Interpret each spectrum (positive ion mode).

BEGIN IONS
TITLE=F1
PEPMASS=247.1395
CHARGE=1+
70.0661 5
87.0796 2
96.0809 2
98.0964 12 C6H12N+
114.0920 9
116.0699 4 C5H10NO2+
130.0969 36 C5H12N3O+
141.1022 2 C7H13N2O+
142.0856 100 C7H12NO2+
143.0888 6
144.0999 3
158.0920 4 C6H12N3O2+ loss of C3H7NO2
175.1183 8 C6H15N4O2+ loss of C3H4O2
188.0911 6 C8H14NO4+ loss of CH5N3
247.1393 9 C9H19N4O4+ precursor
END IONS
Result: Formula C9H18N4O4, ion [M+H]+. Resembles Octopine (CC(NC(CCCN=C(N)N)C(=O)O)C(=O)O) but not peak for peak; possibly an isomer. Class: Carboxylic acids and derivatives. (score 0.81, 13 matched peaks). RT 12 s.

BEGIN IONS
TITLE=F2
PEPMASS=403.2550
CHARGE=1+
86.0969 65 C5H12N+
87.1008 3
110.0708 5 C5H8N3+
120.0681 4
129.1010 5 C6H13N2O+
143.1172 100 C7H15N2O+
144.1203 10
155.0836 2
159.1111 2
171.1128 19 C8H15N2O2+
199.1783 2
215.1367 7 C10H19N2O3+
233.1490 16 C10H21N2O4+
234.1504 2
288.2042 3
END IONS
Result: C18H35N4O6+; most likely C18H34N4O6 as [M+H]+. No structure assigned. RT 178 s.

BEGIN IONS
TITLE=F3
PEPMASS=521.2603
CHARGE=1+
70.0648 17 C4H8N+
86.0963 17 C5H12N+
126.0551 8 C6H8NO2+
129.1016 10 C6H13N2O+
136.0754 60 C8H10NO+
183.1485 100 C10H19N2O+
184.1492 14
211.1442 59 C11H19N2O2+
212.1455 9
213.1233 31 C10H17N2O3+
233.1286 34 C13H17N2O2+
261.1230 60 C14H17N2O3+
262.1258 12
310.1766 25
358.1970 58
359.2014 24
407.2274 12 C20H31N4O5+
521.2582 44 C25H37N4O8+ precursor
END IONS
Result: C25H37N4O8+; most likely C25H36N4O8 as [M+H]+. No structure assigned. Class: Polypeptides. RT 185 s.
Ranked candidates for C25H36N4O8 [M+H]+: CC(C)CC(NC(=O)C1CCCN1C(=O)C(N)Cc1ccc(O)cc1)C(=O)NC(CCC(=O)O)C(=O)O (in silico), p=0.11; CCC(C)C(NC(=O)C1CCCN1C(=O)C(N)Cc1ccc(O)cc1)C(=O)NC(CCC(=O)O)C(=O)O (in silico), p=0.08; something else, p=0.81

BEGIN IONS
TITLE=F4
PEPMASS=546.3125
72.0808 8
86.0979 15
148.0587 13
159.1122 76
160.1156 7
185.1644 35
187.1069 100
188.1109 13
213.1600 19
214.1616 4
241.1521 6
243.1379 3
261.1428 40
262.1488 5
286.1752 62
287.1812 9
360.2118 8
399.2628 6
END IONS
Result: No annotation. RT 188 s.

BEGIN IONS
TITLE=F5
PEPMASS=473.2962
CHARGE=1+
86.0965 68 C5H12N+
120.0799 8 C8H10N+
129.1020 21 C6H13N2O+
147.0769 8
148.0591 22 C5H10NO4+
183.1101 9
183.1489 14 C10H19N2O+
185.1637 100 C10H21N2O+
186.1684 15
199.1792 24 C11H23N2O+
201.1228 18 C9H17N2O3+
213.1586 54 C11H21N2O2+
214.1625 9
215.1364 9
226.1524 10
227.1739 11 C12H23N2O2+
261.1437 58 C11H21N2O5+
262.1478 12
END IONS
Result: C22H41N4O7+; most likely C22H40N4O7 as [M+H]+. No structure assigned. RT 191 s.

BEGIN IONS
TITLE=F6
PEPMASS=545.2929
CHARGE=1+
86.0956 17 C5H12N+
129.1002 25
130.0491 24 C5H8NO3+
141.0994 13
143.1158 74
147.0755 45 C5H11N2O3+
169.0945 13 C6H11N5O+•
169.1306 15
171.1117 50 C8H15N2O2+
197.1296 17
201.1237 45
214.1541 10 C10H20N3O2+
215.1395 24 C13H17N3+•
229.1199 16
240.1300 13 C6H18N5O5+
260.1591 12 C11H22N3O4+
286.1390 100 C12H20N3O5+
287.1400 15
END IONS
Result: C23H41N6O9+; most likely C23H40N6O9 as [M+H]+. No structure assigned. RT 196 s.

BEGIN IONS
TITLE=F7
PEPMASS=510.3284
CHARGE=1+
86.0975 12
110.0732 4
116.0708 13 C5H10NO2+
120.0801 4 C8H10N+
129.1003 7
141.1003 13
169.0963 13 C8H13N2O2+
183.1461 3
197.1262 3
199.1789 26 C11H23N2O+
200.1819 4
201.1240 4
213.1225 100 C10H17N2O3+
214.1242 17
227.1735 16 C12H23N2O2+
231.0947 3
277.1192 7
284.1578 9 C13H22N3O4+
END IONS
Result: C25H44N5O6+; most likely C25H43N5O6 as [M+H]+. No structure assigned. Class: Polypeptides. RT 205 s.

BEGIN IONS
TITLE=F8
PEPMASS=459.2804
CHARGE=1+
72.0813 26 C4H10N+
84.0830 11
86.0963 17 C5H12N+
110.0697 12 C5H8N3+
116.0696 13 C5H10NO2+
129.1033 19
132.1017 38 C6H14NO2+
171.1484 100 C9H19N2O+
172.1518 12
173.1277 10 C8H17N2O2+
197.1274 51 C10H17N2O2+
199.1438 46 C10H19N2O2+
201.1213 42 C9H17N2O3+
215.1384 14 C10H19N2O3+
229.1185 38 C10H17N2O4+
243.1332 91 C11H19N2O4+
244.1395 12
261.1445 12 C11H21N2O5+
END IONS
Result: C21H39N4O7+; most likely C21H38N4O7 as [M+H]+. No structure assigned. RT 208 s.
Ranked candidates for C21H38N4O7 [M+H]+: CC(C)CC(NC(=O)C(CCC(=O)O)NC(=O)C(NC(=O)C(N)C(C)C)C(C)C)C(=O)O (in silico), p=0.13; CCC(C)C(NC(=O)C(CCC(=O)O)NC(=O)C(NC(=O)C(N)C(C)C)C(C)C)C(=O)O (in silico), p=0.03; something else, p=0.84

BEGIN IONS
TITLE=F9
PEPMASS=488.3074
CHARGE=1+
86.0957 22 C5H12N+
120.0775 6
129.1012 8 C6H13N2O+
136.0722 9
143.1210 5
155.0799 6 C7H11N2O2+
173.1272 100 C8H17N2O2+
174.1292 11
183.1521 5
185.1649 22 C10H21N2O+
189.1204 14
201.1233 67 C9H17N2O3+
202.1251 7
213.1198 9
213.1595 11 C11H21N2O2+
214.1611 6
215.1364 6
300.1903 23 C14H26N3O4+
END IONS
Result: C22H42N5O7+; most likely C22H41N5O7 as [M+H]+. No structure assigned. RT 208 s.

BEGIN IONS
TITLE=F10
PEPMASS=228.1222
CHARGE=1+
84.0462 7
96.0429 3
98.0594 12 C5H8NO+
108.0435 8 C6H6NO+
112.0748 4 C6H10NO+
114.0530 10
122.0592 6 C7H8NO+
126.0545 64 C6H8NO2+
138.0541 17 C7H8NO2+ loss of C4H10O2
139.0622 14 C7H9NO2+•
139.1000 3
140.0690 47 C7H10NO2+ loss of C4H8O2
140.1065 12 C8H14NO+ loss of C3H4O3
141.0714 7
149.0111 3
164.1069 8 C10H14NO+ loss of CH2O2 + H2O
182.1165 100 C10H16NO2+ loss of CH2O2
183.1187 12
END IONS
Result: C11H18NO4+; most likely C11H17NO4 as [M+H]+. No structure assigned. Class: Carboxylic acids and derivatives. RT 236 s.

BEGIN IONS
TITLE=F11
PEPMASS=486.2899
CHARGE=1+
84.0457 13
84.0801 6 C5H10N+
86.0596 9 C4H8NO+
86.0960 16 C5H12N+
101.0707 59 C4H9N2O+
114.0539 43 C5H8NO2+
129.1016 9 C6H13N2O+
131.0813 22 C5H11N2O2+
132.1003 9 C6H14NO2+
196.1446 8
197.1269 33 C10H17N2O2+
214.1196 25
214.1517 18
224.1391 7 C11H18N3O2+
242.1129 100 C10H16N3O4+
243.1147 13
245.1819 11
355.2350 6
END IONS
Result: C22H40N5O7+; most likely C22H39N5O7 as [M+H]+. No structure assigned. Class: Carboxylic acids and derivatives. RT 245 s.

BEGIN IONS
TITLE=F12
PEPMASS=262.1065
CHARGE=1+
91.0542 37 C7H7+
117.0683 11 C9H9+
128.0614 8
129.0691 9 C10H9+
130.0645 8 C9H8N+
132.0806 6 C9H10N+
138.0544 13 C7H8NO2+
143.0838 11
144.0817 7
155.0714 10
156.0805 34 C11H10N+
170.0954 14 C12H12N+ loss of C2H4O4
172.0750 26 C11H10NO+ loss of C3H6O3
173.0820 34 C11H11NO+•
174.0908 20 C11H12NO+ loss of C3H4O3
198.0899 18 C13H12NO+ loss of CH2O2 + H2O
216.1010 100 C13H14NO2+ loss of CH2O2
217.1042 18
END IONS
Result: C14H16NO4+; most likely C14H15NO4 as [M+H]+. No structure assigned. RT 248 s.

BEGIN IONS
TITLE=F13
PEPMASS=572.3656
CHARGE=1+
86.0967 27 C5H12N+
110.0730 2
143.1142 3
185.1643 20 C10H21N2O+
199.1801 70 C11H23N2O+
200.1823 8
213.1576 19
214.1566 2
227.1742 100 C12H23N2O2+
228.1789 14
233.1148 16
234.1146 4
281.2214 3
326.2404 4 C17H32N3O3+
340.2617 21
341.2654 4
346.1953 5 C15H28N3O6+
439.3283 3
END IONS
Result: C27H50N5O8+; most likely C27H49N5O8 as [M+H]+. No structure assigned. RT 283 s.

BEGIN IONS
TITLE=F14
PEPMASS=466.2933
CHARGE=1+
86.0981 6
104.1067 22 C5H14NO+
124.9997 9 C2H6O4P+
135.0000 3
166.0636 2
184.0725 100 C5H15NO4P+
185.0750 5
258.1116 2
283.2260 6 C17H31O3+
448.2874 5
466.2930 22 C22H45NO7P+ precursor
END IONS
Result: Fragments are those of a lysophosphatidylcholine. Mass fits LPC 14:1, C22H44NO7P, as [M+H]+. Double-bond position and branching are not determined. RT 355 s.

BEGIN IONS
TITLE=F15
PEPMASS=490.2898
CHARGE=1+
86.0968 4 C5H12N+
104.1070 31 C5H14NO+
105.1085 3
146.9815 23 C2H5NaO4P+
180.9563 3
198.9643 3
212.0512 2
216.9787 3
285.2415 24 C17H33O3+
431.2169 100 C19H37NaO7P+ loss of C3H9N
432.2189 27
433.2250 4
450.2971 8
451.3022 5
457.7375 3
458.2420 2
487.7855 5
490.2895 14 C22H46NNaO7P+ precursor
END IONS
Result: [M+Na]+ of C22H46NO7P. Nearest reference: LPC 14:0; the fit is partial. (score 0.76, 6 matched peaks). RT 378 s.

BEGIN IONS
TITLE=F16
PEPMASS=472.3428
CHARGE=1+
81.0683 4
85.0286 20 C4H5O2+
93.0694 6 C7H9+
95.0834 6
105.0699 9 C8H9+
107.0855 4 C8H11+
117.0702 3 C9H9+
119.0833 6
121.1016 7
129.0740 4
131.0807 5
133.0988 7
144.1008 16 C7H14NO2+
145.1004 12 C11H13+
147.1186 5
157.0472 5
161.1344 3
472.3413 100 C29H46NO4+ precursor
END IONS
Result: Ion formula C29H46NO4+; adduct and structure open. RT 420 s.

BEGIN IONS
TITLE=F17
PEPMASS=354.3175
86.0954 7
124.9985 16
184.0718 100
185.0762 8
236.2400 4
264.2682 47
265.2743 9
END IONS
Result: No confident match or formula. RT 538 s.

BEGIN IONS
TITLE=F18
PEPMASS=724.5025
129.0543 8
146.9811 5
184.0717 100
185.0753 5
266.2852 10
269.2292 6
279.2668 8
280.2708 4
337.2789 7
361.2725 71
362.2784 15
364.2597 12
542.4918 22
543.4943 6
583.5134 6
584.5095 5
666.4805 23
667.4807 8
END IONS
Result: Not annotated. RT 554 s.

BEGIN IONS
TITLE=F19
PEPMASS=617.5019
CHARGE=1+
97.1008 2
126.0299 2
135.1164 2
236.2361 65 C16H30N+
237.2392 12
256.2630 3
280.2625 22 C18H34NO+
281.2662 4
474.4669 85 C32H60NO+
475.4696 30
476.4738 5
477.9893 3
492.4776 100 C32H62NO2+
493.4806 38
494.4851 7
540.0042 8
558.0118 3
599.4911 4 C34H68N2O4P+ loss of H2O
END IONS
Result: C34H70N2O5P+; most likely C34H69N2O5P as [M+H]+. No structure assigned. RT 563 s.
Ranked candidates for C34H69N2O5P [M+H]+: CCCCCCCCCCCC=CC(O)C(COP(=O)(O)CCN)NC(=O)CCCCCCCCCCCCCCC (in silico), p=0.22; something else, p=0.78

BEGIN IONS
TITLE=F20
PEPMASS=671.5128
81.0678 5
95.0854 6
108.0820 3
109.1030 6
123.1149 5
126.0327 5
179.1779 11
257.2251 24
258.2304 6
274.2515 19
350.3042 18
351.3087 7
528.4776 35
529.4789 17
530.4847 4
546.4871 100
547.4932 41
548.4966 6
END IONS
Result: Not annotated. RT 568 s.

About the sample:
Source given for the study: food metagenome
Acquired on: maXis
Material: food
Method: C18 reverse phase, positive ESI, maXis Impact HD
Extract: ethanol-water
Data set: GFOP - Food - Plate1-26;28
